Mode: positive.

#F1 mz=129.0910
>30%	55.055 [C4H7+ (C3H6O2 lost)], 69.070 [C5H9+ (C2H4O2 lost)], 83.086 [C6H11+ (CH2O2 lost)]
10-30%	111.080 [C7H11O+ (H2O lost)]
<10%	69.934, 87.080 [C5H11O+ (C2H2O lost)], 122.019, 129.091 [C7H13O2+ (precursor)]
Call: C7H13O2+; most likely C7H12O2 as [M+H]+. No structure assigned. Likely class: Lactones. Confidence 0.94. Eluted at 164 s.
Chance of each structure for C7H12O2 [M+H]+: 0.04 CCC1CCCC(=O)O1 | 0.04 4-butan-2-yloxetan-2-one, CCC(C)C1CC(=O)O1 | 0.04 CC1CCC(=O)OC1C | 0.88 not listed

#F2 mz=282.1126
>30%	254.117 [C16H16NO2+ (CO lost)], 282.113 [C17H16NO3+ (precursor)]
10-30%	239.094 [C15H13NO2+•]
<10%	56.964, 61.063, 81.866, 102.948, 186.048, 259.084
Call: The ion is C17H16NO3+. Confidence 0.94. Eluted at 223 s.
Chance of each structure for C17H15NO3 [M+H]+: 0.09 2-(3-methoxyphenyl)-5,6-dimethyl-1-oxidoindol-1-ium-3-one, COc1cccc(C2=[N+]([O-])c3cc(C)c(C)cc3C2=O)c1 | 0.03 5-methoxy-2-(4-methoxyphenyl)-1H-indole-3-carbaldehyde, COc1ccc(-c2[nH]c3ccc(OC)cc3c2C=O)cc1 | 0.88 not listed

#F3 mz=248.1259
>30%	166.123 [C10H16NO+ (C2H3NaO2 lost)], 188.105 [C10H15NNaO+ (C2H4O2 lost)], 248.126 [C12H19NNaO3+ (precursor)]
<10%	95.963, 110.061 [C6H8NO+], 124.087, 125.090
Call: The ion is C12H19NNaO3+. Confidence 0.91. Eluted at 236 s.
Chance of each structure for C12H19NO3 [M+Na]+: 0.14 [3-(cyanomethyl)-2-methyl-6-oxoheptan-2-yl] acetate, CC(=O)CCC(CC#N)C(C)(C)OC(C)=O | 0.04 CC(=O)OC1CCC2CCCCC2C1=NO | 0.82 not listed

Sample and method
Source given for the study: environmental samples
Acquired on: Q Exactive
Preparation in this study: Extraction in 7:3 MeOH:water (bulk) or 9:1 ethanol:water (swabs), Oasis HLB SPE, Vanquish UHPLC Kinetex C18, Q Exactive positive-mode DDA.
Method: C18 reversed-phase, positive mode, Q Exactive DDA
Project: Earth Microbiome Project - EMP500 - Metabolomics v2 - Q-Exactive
